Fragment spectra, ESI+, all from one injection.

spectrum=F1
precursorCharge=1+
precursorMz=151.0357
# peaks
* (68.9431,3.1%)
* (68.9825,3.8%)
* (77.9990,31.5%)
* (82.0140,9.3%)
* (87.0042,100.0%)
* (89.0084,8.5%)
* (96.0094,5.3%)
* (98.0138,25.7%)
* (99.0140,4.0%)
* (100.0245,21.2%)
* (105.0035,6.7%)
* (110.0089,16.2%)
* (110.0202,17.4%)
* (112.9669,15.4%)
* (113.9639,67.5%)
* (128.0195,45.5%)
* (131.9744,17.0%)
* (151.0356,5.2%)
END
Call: Unknown. RT = 843 s

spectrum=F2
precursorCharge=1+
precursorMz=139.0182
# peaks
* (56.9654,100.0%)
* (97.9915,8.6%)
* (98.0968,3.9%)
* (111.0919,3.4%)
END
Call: No confident match or formula. RT = 640 s

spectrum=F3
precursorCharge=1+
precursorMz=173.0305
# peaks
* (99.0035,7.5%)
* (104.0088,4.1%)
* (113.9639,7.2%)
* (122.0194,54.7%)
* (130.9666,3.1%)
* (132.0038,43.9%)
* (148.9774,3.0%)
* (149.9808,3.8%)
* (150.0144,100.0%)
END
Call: Not annotated. RT = 884 s

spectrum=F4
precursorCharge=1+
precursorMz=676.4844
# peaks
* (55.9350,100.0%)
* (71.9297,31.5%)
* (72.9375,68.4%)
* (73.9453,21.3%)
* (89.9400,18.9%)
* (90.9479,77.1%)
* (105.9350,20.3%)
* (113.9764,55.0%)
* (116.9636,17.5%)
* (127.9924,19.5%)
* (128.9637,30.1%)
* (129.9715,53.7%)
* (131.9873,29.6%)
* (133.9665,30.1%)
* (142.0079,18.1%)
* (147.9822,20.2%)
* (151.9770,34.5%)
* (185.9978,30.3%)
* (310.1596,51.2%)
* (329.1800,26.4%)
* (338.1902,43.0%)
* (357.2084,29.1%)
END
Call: No confident match or formula. RT = 857 s

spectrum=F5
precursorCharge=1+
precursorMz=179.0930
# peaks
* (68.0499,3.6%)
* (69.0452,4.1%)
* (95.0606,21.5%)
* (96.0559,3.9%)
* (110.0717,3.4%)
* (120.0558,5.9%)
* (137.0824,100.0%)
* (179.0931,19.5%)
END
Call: The ion is C8H11N4O+. RT = 903 s.
Peak assignments: m/z 69.0452 C3H5N2+; m/z 95.0606 C5H7N2+ (C3H4N2O lost); m/z 120.0558 C6H6N3+ (C2H5NO lost); m/z 137.0824 C6H9N4+ (C2H2O lost); m/z 179.0931 C8H11N4O+ (precursor)

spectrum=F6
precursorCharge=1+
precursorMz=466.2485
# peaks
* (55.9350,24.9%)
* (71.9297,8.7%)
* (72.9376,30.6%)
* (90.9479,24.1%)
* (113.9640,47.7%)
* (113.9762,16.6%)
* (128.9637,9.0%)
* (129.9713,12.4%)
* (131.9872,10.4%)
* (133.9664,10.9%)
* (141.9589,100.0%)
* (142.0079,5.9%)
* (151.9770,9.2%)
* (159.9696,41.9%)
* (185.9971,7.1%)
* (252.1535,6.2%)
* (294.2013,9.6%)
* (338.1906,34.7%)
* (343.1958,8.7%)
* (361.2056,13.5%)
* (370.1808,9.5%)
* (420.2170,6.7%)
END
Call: Unassigned. RT = 856 s

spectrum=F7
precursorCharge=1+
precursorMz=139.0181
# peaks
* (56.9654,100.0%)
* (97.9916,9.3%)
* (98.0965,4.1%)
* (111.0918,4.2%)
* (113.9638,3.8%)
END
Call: No annotation. RT = 676 s

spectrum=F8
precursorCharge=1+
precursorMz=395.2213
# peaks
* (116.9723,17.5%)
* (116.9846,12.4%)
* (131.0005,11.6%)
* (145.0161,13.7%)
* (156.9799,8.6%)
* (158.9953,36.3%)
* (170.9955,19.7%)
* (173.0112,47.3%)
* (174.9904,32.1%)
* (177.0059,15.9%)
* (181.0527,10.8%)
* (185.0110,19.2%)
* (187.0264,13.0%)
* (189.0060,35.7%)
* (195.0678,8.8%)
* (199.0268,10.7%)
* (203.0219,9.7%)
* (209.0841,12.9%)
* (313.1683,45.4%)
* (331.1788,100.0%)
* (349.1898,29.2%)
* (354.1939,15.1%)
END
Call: Not annotated. RT = 847 s

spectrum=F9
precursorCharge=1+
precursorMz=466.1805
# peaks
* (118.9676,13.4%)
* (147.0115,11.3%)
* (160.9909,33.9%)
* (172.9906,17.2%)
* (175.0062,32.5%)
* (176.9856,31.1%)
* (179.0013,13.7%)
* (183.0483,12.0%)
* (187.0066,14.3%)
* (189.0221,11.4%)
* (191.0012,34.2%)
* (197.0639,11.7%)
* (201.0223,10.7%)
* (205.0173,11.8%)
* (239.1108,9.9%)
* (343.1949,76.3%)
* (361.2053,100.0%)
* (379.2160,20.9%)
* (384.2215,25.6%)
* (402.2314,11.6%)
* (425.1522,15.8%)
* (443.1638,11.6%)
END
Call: Unknown. RT = 843 s

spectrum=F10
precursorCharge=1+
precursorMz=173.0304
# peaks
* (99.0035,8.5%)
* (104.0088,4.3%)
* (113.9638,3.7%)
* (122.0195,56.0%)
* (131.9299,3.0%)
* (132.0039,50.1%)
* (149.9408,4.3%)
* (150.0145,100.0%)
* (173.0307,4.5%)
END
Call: No confident match or formula. RT = 869 s

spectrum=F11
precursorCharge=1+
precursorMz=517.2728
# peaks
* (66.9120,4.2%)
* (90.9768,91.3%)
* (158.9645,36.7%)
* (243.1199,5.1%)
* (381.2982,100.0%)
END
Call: Unknown. RT = 737 s

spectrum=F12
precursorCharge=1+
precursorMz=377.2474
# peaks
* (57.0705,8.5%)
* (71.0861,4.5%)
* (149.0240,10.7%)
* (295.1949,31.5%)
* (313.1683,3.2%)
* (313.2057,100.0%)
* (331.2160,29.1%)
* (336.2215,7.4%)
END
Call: Unknown. RT = 853 s

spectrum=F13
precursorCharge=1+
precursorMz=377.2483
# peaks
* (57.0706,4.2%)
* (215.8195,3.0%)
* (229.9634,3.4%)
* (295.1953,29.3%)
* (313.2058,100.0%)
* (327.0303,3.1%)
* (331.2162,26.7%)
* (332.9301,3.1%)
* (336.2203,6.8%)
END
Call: No annotation. RT = 840 s

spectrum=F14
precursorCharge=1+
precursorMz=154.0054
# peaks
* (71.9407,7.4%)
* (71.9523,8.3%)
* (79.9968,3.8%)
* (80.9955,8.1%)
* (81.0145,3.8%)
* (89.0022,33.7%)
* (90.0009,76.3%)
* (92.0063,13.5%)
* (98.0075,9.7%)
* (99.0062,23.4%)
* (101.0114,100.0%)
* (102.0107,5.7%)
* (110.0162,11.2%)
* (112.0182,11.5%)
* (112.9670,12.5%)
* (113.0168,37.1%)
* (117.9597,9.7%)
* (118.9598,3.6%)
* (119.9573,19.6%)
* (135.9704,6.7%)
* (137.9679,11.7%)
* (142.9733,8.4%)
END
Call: Unknown. RT = 841 s

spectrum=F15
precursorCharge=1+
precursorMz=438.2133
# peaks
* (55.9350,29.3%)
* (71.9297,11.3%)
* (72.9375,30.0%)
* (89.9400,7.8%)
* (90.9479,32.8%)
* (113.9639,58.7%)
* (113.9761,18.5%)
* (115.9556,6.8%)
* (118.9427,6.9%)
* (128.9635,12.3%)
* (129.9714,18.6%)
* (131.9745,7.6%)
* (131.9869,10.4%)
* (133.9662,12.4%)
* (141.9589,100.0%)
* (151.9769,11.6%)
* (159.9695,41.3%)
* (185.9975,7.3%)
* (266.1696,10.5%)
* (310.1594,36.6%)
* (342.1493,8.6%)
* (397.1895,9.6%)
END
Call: Not annotated. RT = 864 s

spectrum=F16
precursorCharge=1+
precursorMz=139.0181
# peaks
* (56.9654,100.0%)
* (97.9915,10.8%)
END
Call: Unknown. RT = 645 s

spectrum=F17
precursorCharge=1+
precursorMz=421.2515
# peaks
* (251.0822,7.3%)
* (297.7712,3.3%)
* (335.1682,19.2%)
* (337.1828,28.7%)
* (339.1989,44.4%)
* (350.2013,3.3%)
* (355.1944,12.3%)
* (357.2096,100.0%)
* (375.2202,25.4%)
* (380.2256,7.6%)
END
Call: No confident match or formula. RT = 859 s

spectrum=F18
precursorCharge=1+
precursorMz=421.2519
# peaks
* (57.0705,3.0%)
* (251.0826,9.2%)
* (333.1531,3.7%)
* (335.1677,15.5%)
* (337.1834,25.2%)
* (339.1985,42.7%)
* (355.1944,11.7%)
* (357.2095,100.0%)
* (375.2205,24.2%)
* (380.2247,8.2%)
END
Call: Unassigned. RT = 854 s

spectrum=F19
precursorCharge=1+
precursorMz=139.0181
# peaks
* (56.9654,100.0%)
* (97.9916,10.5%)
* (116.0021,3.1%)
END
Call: Unassigned. RT = 666 s

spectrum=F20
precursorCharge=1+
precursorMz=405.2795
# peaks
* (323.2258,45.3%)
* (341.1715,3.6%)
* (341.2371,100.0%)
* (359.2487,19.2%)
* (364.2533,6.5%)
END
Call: No confident match or formula. RT = 863 s

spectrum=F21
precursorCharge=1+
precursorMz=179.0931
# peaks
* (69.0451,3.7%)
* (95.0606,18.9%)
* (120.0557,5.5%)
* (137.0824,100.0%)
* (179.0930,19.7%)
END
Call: The ion is C8H11N4O+. RT = 910 s.
Peak assignments: m/z 95.0606 C5H7N2+ (C3H4N2O lost); m/z 120.0557 C6H6N3+ (C2H5NO lost); m/z 137.0824 C6H9N4+ (C2H2O lost); m/z 179.0930 C8H11N4O+ (precursor)

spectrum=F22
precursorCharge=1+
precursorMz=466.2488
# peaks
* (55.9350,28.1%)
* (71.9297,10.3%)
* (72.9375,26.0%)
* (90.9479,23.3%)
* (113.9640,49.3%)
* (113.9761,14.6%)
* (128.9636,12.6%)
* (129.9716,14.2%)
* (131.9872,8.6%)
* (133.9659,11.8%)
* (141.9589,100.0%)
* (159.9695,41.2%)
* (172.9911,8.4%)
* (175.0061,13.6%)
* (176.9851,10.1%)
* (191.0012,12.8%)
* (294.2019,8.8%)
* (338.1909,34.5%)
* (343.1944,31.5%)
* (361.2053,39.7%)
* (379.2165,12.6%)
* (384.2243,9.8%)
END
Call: Unassigned. RT = 851 s

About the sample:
Organism: Lactobacillus reuteri
Acquired on: Q Exactive
Extract: methanol-water (1:1)
Medium: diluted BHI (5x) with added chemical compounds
Time: 48 h
Setting: anaerobic culture
Method: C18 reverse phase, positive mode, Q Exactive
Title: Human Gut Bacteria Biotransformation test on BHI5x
